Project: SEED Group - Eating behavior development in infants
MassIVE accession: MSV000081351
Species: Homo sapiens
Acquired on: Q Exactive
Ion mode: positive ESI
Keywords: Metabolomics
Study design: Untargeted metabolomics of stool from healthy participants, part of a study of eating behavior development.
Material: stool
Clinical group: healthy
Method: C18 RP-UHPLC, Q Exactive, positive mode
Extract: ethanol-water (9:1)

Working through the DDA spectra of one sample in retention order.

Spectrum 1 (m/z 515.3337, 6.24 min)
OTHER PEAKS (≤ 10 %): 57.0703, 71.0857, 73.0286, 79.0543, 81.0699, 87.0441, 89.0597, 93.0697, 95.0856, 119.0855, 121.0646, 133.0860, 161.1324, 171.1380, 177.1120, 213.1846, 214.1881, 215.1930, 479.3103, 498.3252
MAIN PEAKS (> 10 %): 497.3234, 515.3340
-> C29H48NaO6+; most likely C29H48O6 as [M+Na]+. No structure assigned.
Peak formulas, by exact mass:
  57.0703 = C4H9+
  71.0857 = C5H11+
  87.0441 = C4H7O2+
  213.1846 = C13H25O2+
  497.3234 = C29H46NaO5+ loss of H2O
  515.3340 = C29H48NaO6+ precursor

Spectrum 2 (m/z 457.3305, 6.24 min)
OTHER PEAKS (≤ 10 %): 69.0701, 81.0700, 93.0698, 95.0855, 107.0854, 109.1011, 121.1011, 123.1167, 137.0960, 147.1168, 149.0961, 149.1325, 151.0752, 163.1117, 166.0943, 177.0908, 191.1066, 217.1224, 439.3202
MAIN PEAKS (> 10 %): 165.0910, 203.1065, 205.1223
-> The ion is C29H45O4+.
Peak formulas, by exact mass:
  69.0701 = C5H9+
  81.0700 = C6H9+
  95.0855 = C7H11+
  107.0854 = C8H11+
  109.1011 = C8H13+
  121.1011 = C9H13+
  137.0960 = C9H13O+
  149.0961 = C10H13O+
  149.1325 = C11H17+
  165.0910 = C10H13O2+
  177.0908 = C11H13O2+
  191.1066 = C12H15O2+
  203.1065 = C13H15O2+
  205.1223 = C13H17O2+
  217.1224 = C14H17O2+
  439.3202 = C29H43O3+ loss of H2O

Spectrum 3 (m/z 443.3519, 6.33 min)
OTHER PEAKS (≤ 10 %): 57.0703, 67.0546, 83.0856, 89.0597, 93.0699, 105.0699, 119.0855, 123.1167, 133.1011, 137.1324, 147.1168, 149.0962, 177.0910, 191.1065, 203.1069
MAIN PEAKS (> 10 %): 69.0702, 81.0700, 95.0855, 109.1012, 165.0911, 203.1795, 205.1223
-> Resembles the [M+H]+ spectrum of ergocalciferol (C=C1CCC(O)CC1=CC=C1CCCC2(C)C1CCC2C(C)C=CC(C)C(C)C, m/z 397.3465); the precursor differs by +CH2O2. 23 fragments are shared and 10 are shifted. So [M+H]+ of C29H46O3. Treat the relationship as a lead only.
Peak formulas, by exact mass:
  57.0703 = C4H9+
  67.0546 = C5H7+
  69.0702 = C5H9+
  81.0700 = C6H9+
  83.0856 = C6H11+
  93.0699 = C7H9+
  95.0855 = C7H11+
  105.0699 = C8H9+
  109.1012 = C8H13+
  119.0855 = C9H11+
  123.1167 = C9H15+
  147.1168 = C11H15+
  165.0911 = C10H13O2+
  177.0910 = C11H13O2+
  191.1065 = C12H15O2+
  203.1069 = C13H15O2+
  205.1223 = C13H17O2+

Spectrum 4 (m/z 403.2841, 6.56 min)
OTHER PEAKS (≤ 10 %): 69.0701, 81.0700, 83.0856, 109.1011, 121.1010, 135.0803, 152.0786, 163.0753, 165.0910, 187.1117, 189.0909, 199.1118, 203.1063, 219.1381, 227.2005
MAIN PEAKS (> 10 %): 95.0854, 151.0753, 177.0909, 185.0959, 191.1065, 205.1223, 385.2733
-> The ion is C25H39O4+.
Peak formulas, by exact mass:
  69.0701 = C5H9+
  81.0700 = C6H9+
  83.0856 = C6H11+
  95.0854 = C7H11+
  109.1011 = C8H13+
  121.1010 = C9H13+
  135.0803 = C9H11O+
  151.0753 = C9H11O2+
  163.0753 = C10H11O2+
  165.0910 = C10H13O2+
  177.0909 = C11H13O2+
  185.0959 = C13H13O+
  187.1117 = C13H15O+
  189.0909 = C12H13O2+
  191.1065 = C12H15O2+
  199.1118 = C14H15O+
  203.1063 = C13H15O2+
  205.1223 = C13H17O2+ loss of C12H22O2
  219.1381 = C14H19O2+ loss of C11H20O2
  227.2005 = C14H27O2+ loss of C11H12O2
  385.2733 = C25H37O3+ loss of H2O

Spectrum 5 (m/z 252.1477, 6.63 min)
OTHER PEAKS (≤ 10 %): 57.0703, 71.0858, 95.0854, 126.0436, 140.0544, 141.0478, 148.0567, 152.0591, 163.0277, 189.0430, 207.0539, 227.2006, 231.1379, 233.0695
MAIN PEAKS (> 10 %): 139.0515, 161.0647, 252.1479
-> No confident match or formula.

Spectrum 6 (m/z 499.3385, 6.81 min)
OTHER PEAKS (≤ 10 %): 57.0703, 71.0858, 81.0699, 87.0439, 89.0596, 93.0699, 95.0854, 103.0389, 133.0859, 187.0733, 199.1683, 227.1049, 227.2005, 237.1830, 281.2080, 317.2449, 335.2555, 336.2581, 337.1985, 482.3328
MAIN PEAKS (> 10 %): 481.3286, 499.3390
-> C29H48NaO5+; most likely C29H48O5 as [M+Na]+. No structure assigned.
Candidates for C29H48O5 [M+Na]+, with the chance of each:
  CC1=C(C)C(=O)C(CCC(C)(O)CCCC(C)CCCC(C)CCCC(C)C(=O)O)=C(C)C1=O (0.21)
  Cc1c(C)c2c(c(C)c1O)CCC(C)(CCCC(C)CCCC(C)(O)CCCC(C)C(=O)O)O2 (in silico) (0.09)
  none of these (0.70)
Peak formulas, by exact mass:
  57.0703 = C4H9+
  71.0858 = C5H11+
  81.0699 = C6H9+
  87.0439 = C4H7O2+
  93.0699 = C7H9+
  95.0854 = C7H11+
  103.0389 = C4H7O3+
  187.0733 = C10H12NaO2+
  237.1830 = C13H26NaO2+
  281.2080 = C15H30NaO3+
  317.2449 = C19H34NaO2+ loss of C10H14O3
  335.2555 = C19H36NaO3+ loss of C10H12O2
  337.1985 = C17H30NaO5+ loss of C12H18
  481.3286 = C29H46NaO4+ loss of H2O
  499.3390 = C29H48NaO5+ precursor

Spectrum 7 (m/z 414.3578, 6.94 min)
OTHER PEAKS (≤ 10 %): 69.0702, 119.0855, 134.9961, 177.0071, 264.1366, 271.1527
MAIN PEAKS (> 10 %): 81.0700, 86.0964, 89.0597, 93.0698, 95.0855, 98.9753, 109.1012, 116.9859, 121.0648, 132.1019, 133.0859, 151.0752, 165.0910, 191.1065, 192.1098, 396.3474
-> The ion is C24H48NO4+.
Peak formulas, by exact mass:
  69.0702 = C5H9+
  81.0700 = C6H9+
  86.0964 = C5H12N+
  93.0698 = C7H9+
  95.0855 = C7H11+
  109.1012 = C8H13+
  119.0855 = C9H11+
  121.0648 = C8H9O+
  132.1019 = C6H14NO2+
  151.0752 = C9H11O2+
  165.0910 = C10H13O2+
  191.1065 = C12H15O2+
  396.3474 = C24H46NO3+ loss of H2O

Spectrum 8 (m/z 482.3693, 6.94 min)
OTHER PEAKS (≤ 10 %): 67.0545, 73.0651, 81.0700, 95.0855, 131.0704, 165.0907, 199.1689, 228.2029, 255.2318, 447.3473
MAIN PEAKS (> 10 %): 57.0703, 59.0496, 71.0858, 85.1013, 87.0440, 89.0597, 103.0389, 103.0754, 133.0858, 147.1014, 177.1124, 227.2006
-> C24H52NO8+; most likely C24H48O8 as [M+NH4]+. No structure assigned.
Candidates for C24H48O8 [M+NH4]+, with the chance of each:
  3,6,9,12,15,18-Hexaoxatriacontanoic acid, CCCCCCCCCCCCOCCOCCOCCOCCOCCOCC(=O)O (0.24)
  CCCCCCCCOCCOCCOCCOCCOCCOCC(=O)OC(C)(C)C (0.07)
  none of these (0.69)
Peak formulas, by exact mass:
  57.0703 = C4H9+
  59.0496 = C3H7O+
  67.0545 = C5H7+
  71.0858 = C5H11+
  73.0651 = C4H9O+
  81.0700 = C6H9+
  85.1013 = C6H13+
  87.0440 = C4H7O2+
  89.0597 = C4H9O2+
  95.0855 = C7H11+
  103.0389 = C4H7O3+
  103.0754 = C5H11O2+
  131.0704 = C6H11O3+
  147.1014 = C7H15O3+
  165.0907 = C10H13O2+
  177.1124 = C8H17O4+
  199.1689 = C12H23O2+
  227.2006 = C14H27O2+
  255.2318 = C16H31O2+
